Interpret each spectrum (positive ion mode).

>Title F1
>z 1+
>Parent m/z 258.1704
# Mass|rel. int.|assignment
258.1693|6523|C13H24NO4+ (precursor)
226.1078|471|
199.0968|5044|C10H15O4+
182.1543|1637|C11H20NO+
115.0756|1036|C6H11O2+
97.0650|2384|C6H9O+
85.0287|10000|C4H5O2+
Result: [M+H]+ of CAR 6:1, C13H23NO4 (rule-based lipid annotation). Retention time: 3.7 min.

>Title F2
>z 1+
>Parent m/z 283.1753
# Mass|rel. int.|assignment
177.1127|927|C8H17O4+ from *CCOCCOCCOCCO
133.0862|4507|C6H13O3+ from *CCOCCOCCO
89.0599|10000|C4H9O2+ from *CCOCCO
Result: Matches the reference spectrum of Hexaethylene glycol. Formula C12H26O7, ion [M+H]+, structure O(CCO)CCOCCOCCOCCOCCO. Class: Organooxygen compounds. Retention time: 2.8 min.

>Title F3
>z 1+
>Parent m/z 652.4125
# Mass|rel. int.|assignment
177.1124|1711|C8H17O4+
133.0861|6289|C6H13O3+
131.0705|486|C6H11O3+
89.0599|10000|C4H9O2+
87.0443|1431|C4H7O2+
Result: Tentative: HO-PEG14-OH (C28H58O15, [M+NH4]+), C(CO)OCCOCCOCCOCCOCCOCCOCCOCCOCCOCCOCCOCCOCCO, or a close isomer. Retention time: 4.7 min.

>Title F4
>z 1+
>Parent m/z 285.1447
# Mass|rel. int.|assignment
285.1451|10000|C13H21N2O5+ (precursor)
270.1210|1290|C12H18N2O5+•
267.1327|248|
245.1138|627|
241.0822|1501|C10H13N2O5+
239.1413|113|
239.1033|385|C11H15N2O4+
226.1318|1023|C11H18N2O3+•
197.0927|2551|C9H13N2O3+
195.1136|240|C10H15N2O2+
138.0549|232|C7H8NO2+
126.0552|196|
123.0479|549|
122.0601|182|
110.0601|193|
105.0371|653|
98.0602|630|
Result: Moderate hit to Palythene, CC=CNC1=C(OC)C(=NCC(=O)O)CC(O)(CO)C1; C13H20N2O5 as [M+H]+. The formula is firmer than the structure. The spectrum does not separate it from CCC=NC1=C(OC)C(=NCC(=O)O)CC(O)(CO)C1. Belongs to Organic acids and derivatives / Carboxylic acids and derivatives. Retention time: 1.5 min.

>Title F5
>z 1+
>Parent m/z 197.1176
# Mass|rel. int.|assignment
197.1175|9014|C11H17O3+ (precursor)
179.1069|10000|C11H15O2+
161.0964|2900|C11H13O+
151.1121|562|C10H15O+
137.0963|512|C9H13O+
137.0599|421|C8H9O2+
135.1170|5454|C10H15+
133.1014|3574|C10H13+
121.0650|441|C8H9O+
119.0858|538|C9H11+
109.1014|488|C8H13+
107.0857|3596|C8H11+
105.0701|729|C8H9+
93.0701|1026|C7H9+
91.0544|431|C7H7+
Result: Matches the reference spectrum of Loliolide. Formula C11H16O3, ion [M+H]+, structure CC1(C)CC(O)CC2(C)OC(=O)C=C12. Compound class: Organoheterocyclic compounds / Benzofurans. Retention time: 4.9 min.

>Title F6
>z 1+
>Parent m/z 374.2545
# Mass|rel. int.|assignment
374.2552|10000|C19H36NO6+ (precursor)
356.2603|190|
339.1442|328|
325.1290|219|
321.1335|227|
315.1808|244|C16H27O6+
307.1177|179|
297.1703|272|C16H25O5+
293.1382|186|
279.1229|169|
261.1126|175|
213.1487|789|C12H21O3+
195.1382|429|C12H19O2+
171.1382|1965|C10H19O2+
153.1276|3193|C10H17O+
149.1325|163|C11H17+
145.0495|238|C6H9O4+
144.1021|515|C7H14NO2+
135.1170|2095|C10H15+
127.1119|2233|C8H15O+
113.0962|158|C7H13O+
109.1014|3477|C8H13+
107.0857|756|C8H11+
97.0649|226|C6H9O+
95.0856|170|C7H11+
93.0700|790|C7H9+
85.0286|1487|C4H5O2+
83.0857|200|C6H11+
83.0494|144|C5H7O+
81.0702|331|C6H9+
79.0545|409|C6H7+
Result: acylcarnitine; CAR 12:1;O2; C19H35NO6; [M+H]+. Retention time: 5.8 min.

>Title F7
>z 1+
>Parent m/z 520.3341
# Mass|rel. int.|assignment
503.3063|926|C22H47O12+
447.3463|558|
418.0827|400|
198.0585|1880|
177.1123|2089|C8H17O4+
133.0862|7612|C6H13O3+
89.0599|10000|C4H9O2+
87.0443|900|C4H7O2+
Result: [M+NH4]+ of C22H46O12. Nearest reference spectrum undecaethylene glycol, OCCOCCOCCOCCOCCOCCOCCOCCOCCOCCOCCO; the fit is partial, so an isomer is as likely. Belongs to Organooxygen compounds. Retention time: 4.4 min.

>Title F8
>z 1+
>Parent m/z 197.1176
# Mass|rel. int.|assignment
197.1175|7158|C11H17O3+ (precursor)
183.0486|744|
179.1069|10000|C11H15O2+
161.0964|3154|C11H13O+
151.1121|1005|C10H15O+
151.0758|503|C9H11O2+
141.0380|1012|
140.0345|489|
137.0963|927|C9H13O+
137.0599|989|C8H9O2+
135.1170|4641|C10H15+
133.1014|4131|C10H13+
123.0805|577|C8H11O+
121.0648|530|C8H9O+
119.0857|969|C9H11+
109.1015|869|C8H13+
109.0650|665|C7H9O+
107.0857|3816|C8H11+
105.0701|994|C8H9+
95.0856|439|C7H11+
95.0493|624|C6H7O+
93.0701|1227|C7H9+
91.0544|565|C7H7+
81.0702|429|C6H9+
Result: Neutral formula C11H16O3 ([M+H]+); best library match Loliolide, SMILES C1(O)CC(C)(C)C2=CC(=O)OC2(C)C1. Belongs to Organoheterocyclic compounds > Benzofurans. Retention time: 4.6 min.

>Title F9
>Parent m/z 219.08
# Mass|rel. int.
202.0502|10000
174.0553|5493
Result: No confident match or formula. Retention time: 1.0 min.

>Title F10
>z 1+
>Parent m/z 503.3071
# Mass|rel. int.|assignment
177.1126|1355|C8H17O4+ from *CCOCCOCCOCCO
133.0862|5674|C6H13O3+ from *CCOCCOCCO
89.0599|10000|C4H9O2+ from *CCOCCO
87.0443|1011|C4H7O2+
Result: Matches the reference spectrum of undecaethylene glycol. Formula C22H46O12, ion [M+H]+, structure O(CCOCCO)CCOCCOCCOCCOCCOCCOCCOCCOCCO. Compound class: Organooxygen compounds. Retention time: 4.3 min.

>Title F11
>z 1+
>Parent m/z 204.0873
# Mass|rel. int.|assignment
204.0865|1007|C8H14NO5+ (precursor)
186.0760|989|C8H12NO4+
168.0658|1332|C8H10NO3+
144.0658|4028|C6H10NO3+
138.0552|8750|C7H8NO2+
127.0392|569|C6H7O3+
126.0552|10000|C6H8NO2+
109.0289|403|C6H5O2+
99.0443|427|C5H7O2+
98.0603|1218|C5H8NO+
97.0286|597|C5H5O2+
96.0446|1050|C5H6NO+
84.0447|6665|C4H6NO+
Result: N-acetylglucosamine, C8H15NO6, [M+H-H2O]+, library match (level 2). SMILES CC(=O)NC1C(O)OC(CO)C(O)C1O. Belongs to Organic oxygen compounds > Organooxygen compounds. Retention time: 0.9 min.

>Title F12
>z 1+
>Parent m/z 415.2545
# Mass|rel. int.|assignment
177.1126|1257|C8H17O4+
133.0862|6055|C6H13O3+
89.0600|10000|C4H9O2+
87.0443|579|C4H7O2+
Result: Level 3: C18H38O10 | [M+H]+ | Nonaethylene glycol or isomer | OCCOCCOCCOCCOCCOCCOCCOCCOCCO. Belongs to Organic oxygen compounds > Organooxygen compounds. Retention time: 3.8 min.

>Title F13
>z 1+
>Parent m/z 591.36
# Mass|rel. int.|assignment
177.1127|1285|C8H17O4+ from *CCOCCOCCOCCO
133.0862|6182|C6H13O3+ from *CCOCCOCCO
131.0706|495|C6H11O3+
89.0600|10000|C4H9O2+ from *CCOCCO
87.0443|1345|C4H7O2+
Result: [M+H]+, C26H54O14, OCCOCCOCCOCCOCCOCCOCCOCCOCCOCCOCCOCCOCCO, HO-PEG13-OH [level 2]. Retention time: 4.6 min.

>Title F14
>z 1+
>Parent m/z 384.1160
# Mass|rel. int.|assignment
384.1176|1288|C14H18N5O8+ (precursor)
366.1597|670|
252.0733|10000|C9H10N5O4+
234.0625|920|C9H8N5O3+
206.0676|526|C8H8N5O2+
192.0523|527|C7H6N5O2+
162.0780|1068|C7H8N5+
161.0451|432|
136.0621|698|C5H6N5+
Result: Formula C14H17N5O8, ion [M+H]+. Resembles S-N6-succinyladenosine (O=C(O)CC(Nc1ncnc2c1ncn2C1OC(CO)C(O)C1O)C(=O)O) but not peak for peak; possibly an isomer. (Nucleosides, nucleotides, and analogues / Purine nucleosides). Retention time: 2.0 min.

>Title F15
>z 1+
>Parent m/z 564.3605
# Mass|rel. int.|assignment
547.3346|725|C24H51O13+
177.1127|1986|C8H17O4+ from *CCOCCOCCOCCO
133.0862|6655|C6H13O3+ from *CCOCCOCCO
89.0599|10000|C4H9O2+ from *CCOCCO
87.0442|1117|C4H7O2+
Result: Neutral formula C24H50O13 ([M+NH4]+); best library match dodecaethylene glycol, SMILES OCCOCCOCCOCCOCCOCCOCCOCCOCCOCCOCCOCCO. (Organic oxygen compounds > Organooxygen compounds). Retention time: 4.5 min.

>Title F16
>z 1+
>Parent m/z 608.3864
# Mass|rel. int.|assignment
591.3601|491|
177.1126|1898|C8H17O4+
133.0863|6519|C6H13O3+
131.0706|443|
89.0600|10000|C4H9O2+
87.0444|1324|C4H7O2+
Result: Formula C26H54O14, ion [M+NH4]+. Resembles HO-PEG13-OH (OCCOCCOCCOCCOCCOCCOCCOCCOCCOCCOCCOCCOCCO) but not peak for peak; possibly an isomer. Retention time: 4.6 min.

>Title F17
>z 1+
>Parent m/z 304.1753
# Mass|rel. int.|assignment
287.1113|433|
286.1458|692|
272.1548|848|
269.1025|861|
269.0659|403|
251.0914|588|
245.1026|2132|C11H17O6+
240.1233|10000|C12H18NO4+
227.0918|2368|C11H15O5+
223.0972|589|C12H15O4+
217.1189|451|
205.0863|402|C12H13O3+
199.0974|542|C10H15O4+
173.0932|863|
161.0815|2046|C7H13O4+
144.1021|719|C7H14NO2+
143.0706|4978|C7H11O3+
125.0600|5346|C7H9O2+
115.0757|1035|C6H11O2+
97.0651|913|C6H9O+
85.0651|660|C5H9O+
85.0287|6952|C4H5O2+
84.0810|725|C5H10N+
Result: Lipid: CAR 7:1;O2 (C14H25NO6, [M+H]+). Retention time: 2.7 min.

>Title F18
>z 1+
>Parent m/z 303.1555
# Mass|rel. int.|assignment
303.1554|10000|C13H23N2O6+ (precursor)
288.1321|225|C12H20N2O6+•
285.1484|145|
271.0773|200|
270.1217|170|
259.1290|1921|C11H19N2O5+
244.1421|1708|
244.1056|129|
239.1016|85|
226.1319|122|
215.1159|148|
200.1158|656|
199.1089|247|C9H15N2O3+ from *NC1=C(OC)C(=NC)CC(O)(CO)C1
197.0928|160|C9H13N2O3+
187.0847|199|
186.1003|767|
183.1131|219|C9H15N2O2+
165.1030|263|C9H13N2O+
151.0867|95|C8H11N2O+
128.0708|106|
127.0396|180|
112.0758|90|
110.0599|80|
Result: Level 2: C13H22N2O6 | [M+H]+ | N(C)=C1CC(O)(CO)CC(NC(C(=O)O)C(C)O)=C1OC. Class: Organic acids and derivatives / Carboxylic acids and derivatives. Retention time: 0.9 min.

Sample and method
Source given for the study: environmental samples
MS platform: Q Exactive
Sample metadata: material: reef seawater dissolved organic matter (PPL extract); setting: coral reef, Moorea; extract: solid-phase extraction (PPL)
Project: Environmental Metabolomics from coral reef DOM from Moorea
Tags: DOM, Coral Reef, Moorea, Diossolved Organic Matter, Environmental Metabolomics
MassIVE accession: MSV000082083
